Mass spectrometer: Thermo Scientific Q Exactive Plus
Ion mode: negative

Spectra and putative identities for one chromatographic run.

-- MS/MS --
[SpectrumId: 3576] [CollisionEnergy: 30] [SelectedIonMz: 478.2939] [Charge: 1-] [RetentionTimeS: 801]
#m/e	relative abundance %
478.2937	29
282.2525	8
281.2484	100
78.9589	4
Lipid: LPE 18:1 (C23H46NO7P, [M-H]-).
Fragment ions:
478.2937 = C23H45NO7P- (precursor)
281.2484 = C18H33O2-

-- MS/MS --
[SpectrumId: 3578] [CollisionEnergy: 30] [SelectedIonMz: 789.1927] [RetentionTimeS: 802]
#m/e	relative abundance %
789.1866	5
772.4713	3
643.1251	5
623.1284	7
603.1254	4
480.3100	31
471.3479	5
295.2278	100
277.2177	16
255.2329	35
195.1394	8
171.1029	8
No confident match or formula.

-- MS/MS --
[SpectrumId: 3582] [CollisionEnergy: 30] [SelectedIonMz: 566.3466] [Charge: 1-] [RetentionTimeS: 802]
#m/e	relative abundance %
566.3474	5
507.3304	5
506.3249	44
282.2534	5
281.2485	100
Lipid: LPC 18:1 (C26H52NO7P, [M+HCOO]-). Double-bond position and branching are not determined.
Fragment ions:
566.3474 = C27H53NO9P- (precursor)
506.3249 = C25H49NO7P- (C2H4O2 lost)
281.2485 = C18H33O2-

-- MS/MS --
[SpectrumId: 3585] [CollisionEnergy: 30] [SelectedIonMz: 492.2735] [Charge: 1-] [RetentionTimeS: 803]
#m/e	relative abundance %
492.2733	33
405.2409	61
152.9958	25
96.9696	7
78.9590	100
Likely formula C23H44NO8P ([M-H]-, ion C23H43NO8P-). Likely class: Glycerophospholipids. Confidence 0.91.
Fragment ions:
492.2733 = C23H43NO8P- (precursor)
405.2409 = C20H38O6P- (C3H5NO2 lost)
152.9958 = C3H6O5P-
96.9696 = H2O4P-
78.9590 = O3P-

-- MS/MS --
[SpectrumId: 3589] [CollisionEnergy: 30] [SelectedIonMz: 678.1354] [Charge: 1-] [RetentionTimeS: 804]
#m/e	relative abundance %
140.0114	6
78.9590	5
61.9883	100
Unknown.

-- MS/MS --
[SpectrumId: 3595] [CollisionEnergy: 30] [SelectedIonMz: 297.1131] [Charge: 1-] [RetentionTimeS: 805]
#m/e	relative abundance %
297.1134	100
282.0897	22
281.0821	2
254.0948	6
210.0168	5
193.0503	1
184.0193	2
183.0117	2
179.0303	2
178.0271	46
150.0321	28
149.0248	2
Likely formula C18H18O4 ([M-H]-, ion C18H17O4-). Confidence 0.99.
Fragment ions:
297.1134 = C18H17O4- (precursor)
282.0897 = C17H14O4-•
254.0948 = C16H14O3-•
178.0271 = C9H6O4-•
150.0321 = C8H6O3-•
Possible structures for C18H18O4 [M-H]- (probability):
7% 7-hydroxy-5-methoxy-6,8-dimethyl flavanone, COc1c(C)c(O)c(C)c2c1C(=O)CC(c1ccccc1)O2
4% 5-hydroxy-7-methoxy-6,8-dimethylflavanone, COc1c(C)c(O)c2c(c1C)OC(c1ccccc1)CC2=O
89% not listed

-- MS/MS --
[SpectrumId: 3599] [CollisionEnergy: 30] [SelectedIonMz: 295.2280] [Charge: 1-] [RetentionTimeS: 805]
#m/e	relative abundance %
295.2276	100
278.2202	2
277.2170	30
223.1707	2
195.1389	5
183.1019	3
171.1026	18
C18H32O3, seen as [M-H]-: FA 18:2;O. Compound class: fatty acid. May be an in-source fragment of 3578.
Fragment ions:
295.2276 = C18H31O3- (precursor)
277.2170 = C18H29O2- (H2O lost)
171.1026 = C9H15O3-

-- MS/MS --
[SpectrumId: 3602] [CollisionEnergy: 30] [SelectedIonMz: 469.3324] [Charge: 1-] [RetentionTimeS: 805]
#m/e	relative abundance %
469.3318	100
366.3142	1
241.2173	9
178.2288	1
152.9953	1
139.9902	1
Composition C30H45O4-; not identified further. Confidence 0.94.
Fragment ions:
469.3318 = C30H45O4- (precursor)
241.2173 = C15H29O2-
Possible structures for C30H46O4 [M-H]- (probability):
36% enoxolone, CC1(C(=O)O)CCC2(C)CCC3(C)C(=CC(=O)C4C5(C)CCC(O)C(C)(C)C5CCC43C)C2C1
64% not listed

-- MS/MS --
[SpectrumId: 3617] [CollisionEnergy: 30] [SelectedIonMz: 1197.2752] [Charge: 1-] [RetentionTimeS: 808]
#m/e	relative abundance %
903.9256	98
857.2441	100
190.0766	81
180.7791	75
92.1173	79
No confident match or formula.

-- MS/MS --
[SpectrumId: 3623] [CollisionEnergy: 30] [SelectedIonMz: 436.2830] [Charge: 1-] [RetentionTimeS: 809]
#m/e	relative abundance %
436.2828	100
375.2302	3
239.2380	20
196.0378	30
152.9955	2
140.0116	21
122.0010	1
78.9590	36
Composition C21H43NO6P-; not identified further. Confidence 1.00.
Fragment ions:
436.2828 = C21H43NO6P- (precursor)
375.2302 = C19H36O5P- (C2H7NO lost)
239.2380 = C16H31O-
196.0378 = C5H11NO5P-
152.9955 = C3H6O5P-
140.0116 = C2H7NO4P-
78.9590 = O3P-

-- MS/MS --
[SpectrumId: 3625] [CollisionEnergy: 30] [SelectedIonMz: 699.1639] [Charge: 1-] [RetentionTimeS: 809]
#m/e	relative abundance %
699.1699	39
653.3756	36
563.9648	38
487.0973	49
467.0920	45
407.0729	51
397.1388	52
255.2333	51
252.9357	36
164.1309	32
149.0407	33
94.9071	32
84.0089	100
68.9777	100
Unknown.

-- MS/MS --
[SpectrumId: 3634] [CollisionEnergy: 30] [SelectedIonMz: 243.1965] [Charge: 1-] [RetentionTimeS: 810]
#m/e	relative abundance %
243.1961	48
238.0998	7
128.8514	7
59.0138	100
Likely formula C14H28O3 ([M-H]-, ion C14H27O3-). Confidence 0.98.
Fragment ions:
243.1961 = C14H27O3- (precursor)
59.0138 = C2H3O2-
Possible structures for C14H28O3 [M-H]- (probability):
41% hydroxytetradecanoate, CCCCCCCCCCCC(O)CC(=O)O
59% not listed

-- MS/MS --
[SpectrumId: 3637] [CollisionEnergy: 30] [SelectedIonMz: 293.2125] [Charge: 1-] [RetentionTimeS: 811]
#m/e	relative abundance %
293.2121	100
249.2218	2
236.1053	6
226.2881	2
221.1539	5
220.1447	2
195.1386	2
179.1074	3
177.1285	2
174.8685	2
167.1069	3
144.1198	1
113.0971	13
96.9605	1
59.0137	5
Composition C18H29O3-; not identified further. Likely class: Fatty Acyls. Confidence 1.00.
Fragment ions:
293.2121 = C18H29O3- (precursor)
249.2218 = C17H29O- (CO2 lost)
221.1539 = C14H21O2- (C4H8O lost)
195.1386 = C12H19O2- (C6H10O lost)
179.1074 = C11H15O2-
177.1285 = C12H17O-
167.1069 = C10H15O2-
113.0971 = C7H13O-
59.0137 = C2H3O2-

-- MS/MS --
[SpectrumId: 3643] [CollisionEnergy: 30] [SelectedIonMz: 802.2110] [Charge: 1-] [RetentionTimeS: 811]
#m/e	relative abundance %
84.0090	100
No confident match or formula.

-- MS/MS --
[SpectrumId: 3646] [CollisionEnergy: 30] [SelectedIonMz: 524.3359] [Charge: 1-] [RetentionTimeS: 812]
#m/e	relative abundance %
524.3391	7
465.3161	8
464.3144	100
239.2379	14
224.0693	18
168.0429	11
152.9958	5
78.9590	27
Composition C25H51NO8P-; not identified further. Likely class: Glycerophospholipids. Confidence 0.99.
Fragment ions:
524.3391 = C25H51NO8P- (precursor)
464.3144 = C23H47NO6P- (C2H4O2 lost)
239.2379 = C16H31O-
224.0693 = C7H15NO5P-
168.0429 = C4H11NO4P-
152.9958 = C3H6O5P-
78.9590 = O3P-

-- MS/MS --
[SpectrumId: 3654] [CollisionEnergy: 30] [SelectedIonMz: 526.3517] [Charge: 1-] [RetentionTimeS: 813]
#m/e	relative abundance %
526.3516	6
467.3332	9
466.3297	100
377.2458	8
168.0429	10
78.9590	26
Composition C25H53NO8P-; not identified further. Likely class: Glycerophospholipids. Confidence 0.99.
Fragment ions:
526.3516 = C25H53NO8P- (precursor)
466.3297 = C23H49NO6P- (C2H4O2 lost)
377.2458 = C19H38O5P-
168.0429 = C4H11NO4P-
78.9590 = O3P-

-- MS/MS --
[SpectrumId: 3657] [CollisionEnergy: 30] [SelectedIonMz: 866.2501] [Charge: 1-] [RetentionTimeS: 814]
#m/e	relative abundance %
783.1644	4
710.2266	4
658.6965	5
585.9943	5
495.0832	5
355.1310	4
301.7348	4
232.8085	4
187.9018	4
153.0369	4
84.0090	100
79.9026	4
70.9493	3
No confident match or formula.

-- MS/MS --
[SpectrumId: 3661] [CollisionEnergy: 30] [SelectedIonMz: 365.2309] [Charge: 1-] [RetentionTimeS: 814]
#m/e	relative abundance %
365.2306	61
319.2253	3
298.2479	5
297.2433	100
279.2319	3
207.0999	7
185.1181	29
Composition C19H34NaO5-; not identified further. Likely class: Fatty Acyls. This ion alone may not settle the call. Confidence 0.98.
Fragment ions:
365.2306 = C19H34NaO5- (precursor)
297.2433 = C18H33O3- (CHNaO2 lost)
207.0999 = C10H16NaO3-
185.1181 = C10H17O3-

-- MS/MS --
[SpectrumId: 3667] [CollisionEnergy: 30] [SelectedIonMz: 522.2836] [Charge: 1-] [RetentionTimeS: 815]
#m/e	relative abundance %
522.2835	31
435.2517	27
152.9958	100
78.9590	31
[M-H]- of LPS 18:1, C24H46NO9P; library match, given at the level the spectrum supports. Belongs to lysophosphatidylserine.
Fragment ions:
522.2835 = C24H45NO9P- (precursor)
435.2517 = C21H40O7P- (C3H5NO2 lost)
152.9958 = C3H6O5P-
78.9590 = O3P-

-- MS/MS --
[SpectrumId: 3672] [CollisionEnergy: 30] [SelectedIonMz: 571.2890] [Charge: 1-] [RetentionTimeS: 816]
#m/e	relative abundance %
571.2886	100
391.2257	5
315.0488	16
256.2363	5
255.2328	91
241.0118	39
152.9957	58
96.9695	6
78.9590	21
lysophosphatidylinositol; LPI 16:0; C25H49O12P; [M-H]-. Branching and the place of the chain on the backbone are not determined.
Fragment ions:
571.2886 = C25H48O12P- (precursor)
391.2257 = C19H36O6P-
315.0488 = C9H16O10P-
255.2328 = C16H31O2-
241.0118 = C6H10O8P-
152.9957 = C3H6O5P-
96.9695 = H2O4P-
78.9590 = O3P-

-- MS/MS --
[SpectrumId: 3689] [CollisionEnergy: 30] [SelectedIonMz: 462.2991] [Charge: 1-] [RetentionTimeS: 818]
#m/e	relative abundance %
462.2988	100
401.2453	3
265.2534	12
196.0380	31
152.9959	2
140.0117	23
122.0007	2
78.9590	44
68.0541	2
Composition C23H45NO6P-; not identified further. Likely class: Glycerophospholipids. Confidence 1.00.
Fragment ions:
462.2988 = C23H45NO6P- (precursor)
401.2453 = C21H38O5P- (C2H7NO lost)
265.2534 = C18H33O-
196.0380 = C5H11NO5P-
152.9959 = C3H6O5P-
140.0117 = C2H7NO4P-
78.9590 = O3P-

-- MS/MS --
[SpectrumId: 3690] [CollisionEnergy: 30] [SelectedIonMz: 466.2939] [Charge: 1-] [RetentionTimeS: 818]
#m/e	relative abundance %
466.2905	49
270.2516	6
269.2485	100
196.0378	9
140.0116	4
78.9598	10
Lipid: LPE 17:0 (C22H46NO7P, [M-H]-). The spectrum gives chain length, not branching or attachment site.
Fragment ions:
466.2905 = C22H45NO7P- (precursor)
269.2485 = C17H33O2-
196.0378 = C5H11NO5P-
78.9598 = O3P-

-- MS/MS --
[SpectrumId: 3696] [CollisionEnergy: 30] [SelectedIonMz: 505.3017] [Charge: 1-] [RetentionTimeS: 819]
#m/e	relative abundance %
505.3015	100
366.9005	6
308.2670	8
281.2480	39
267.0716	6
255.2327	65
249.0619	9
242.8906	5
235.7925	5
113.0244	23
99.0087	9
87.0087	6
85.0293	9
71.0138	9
Composition C25H45O10-; not identified further. Confidence 0.99.
Fragment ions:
505.3015 = C25H45O10- (precursor)
281.2480 = C18H33O2-
267.0716 = C9H15O9-
255.2327 = C16H31O2-
249.0619 = C9H13O8-
113.0244 = C5H5O3-
99.0087 = C4H3O3-
87.0087 = C3H3O3-
85.0293 = C4H5O2-
71.0138 = C3H3O2-

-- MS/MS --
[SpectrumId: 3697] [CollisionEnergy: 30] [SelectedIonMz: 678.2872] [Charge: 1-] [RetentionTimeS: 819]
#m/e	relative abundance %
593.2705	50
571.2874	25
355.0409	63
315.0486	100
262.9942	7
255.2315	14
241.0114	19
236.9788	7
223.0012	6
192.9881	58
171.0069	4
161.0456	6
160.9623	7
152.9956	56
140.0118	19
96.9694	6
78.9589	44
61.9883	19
No confident match or formula.

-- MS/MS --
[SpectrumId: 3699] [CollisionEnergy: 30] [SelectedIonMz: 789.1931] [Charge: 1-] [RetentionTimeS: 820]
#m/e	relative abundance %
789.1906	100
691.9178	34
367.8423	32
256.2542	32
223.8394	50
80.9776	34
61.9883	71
No confident match or formula.

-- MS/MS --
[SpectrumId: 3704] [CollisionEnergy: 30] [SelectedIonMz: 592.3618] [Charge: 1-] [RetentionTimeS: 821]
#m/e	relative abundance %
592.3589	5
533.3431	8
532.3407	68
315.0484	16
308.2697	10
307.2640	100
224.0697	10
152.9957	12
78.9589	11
[M+HCOO]- of LPC 20:2, C28H54NO7P (rule-based lipid annotation). The chain is known only by its carbons and double bonds.
Fragment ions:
592.3589 = C29H55NO9P- (precursor)
532.3407 = C27H51NO7P- (C2H4O2 lost)
307.2640 = C20H35O2-
224.0697 = C7H15NO5P-
152.9957 = C3H6O5P-
78.9589 = O3P-

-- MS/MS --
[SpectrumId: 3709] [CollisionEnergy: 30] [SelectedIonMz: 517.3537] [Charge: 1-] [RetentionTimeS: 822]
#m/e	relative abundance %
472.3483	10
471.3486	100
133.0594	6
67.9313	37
Composition C31H49O6-; not identified further. Likely class: Prenol lipids. Confidence 1.00.
Fragment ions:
471.3486 = C30H47O4- (CH2O2 lost)

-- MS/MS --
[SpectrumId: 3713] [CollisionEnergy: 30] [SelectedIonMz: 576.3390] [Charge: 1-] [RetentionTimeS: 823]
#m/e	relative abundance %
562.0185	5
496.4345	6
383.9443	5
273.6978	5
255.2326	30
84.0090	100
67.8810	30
No confident match or formula.

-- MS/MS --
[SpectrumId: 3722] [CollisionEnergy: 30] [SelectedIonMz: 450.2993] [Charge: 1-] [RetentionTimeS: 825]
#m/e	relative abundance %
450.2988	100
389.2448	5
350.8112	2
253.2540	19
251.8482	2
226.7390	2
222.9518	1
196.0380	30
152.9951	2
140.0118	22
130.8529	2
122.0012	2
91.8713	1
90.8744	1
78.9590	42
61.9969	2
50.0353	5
Composition C22H45NO6P-; not identified further. Confidence 1.00.
Fragment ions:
450.2988 = C22H45NO6P- (precursor)
389.2448 = C20H38O5P- (C2H7NO lost)
253.2540 = C17H33O-
196.0380 = C5H11NO5P-
152.9951 = C3H6O5P-
140.0118 = C2H7NO4P-
122.0012 = C2H5NO3P-
78.9590 = O3P-
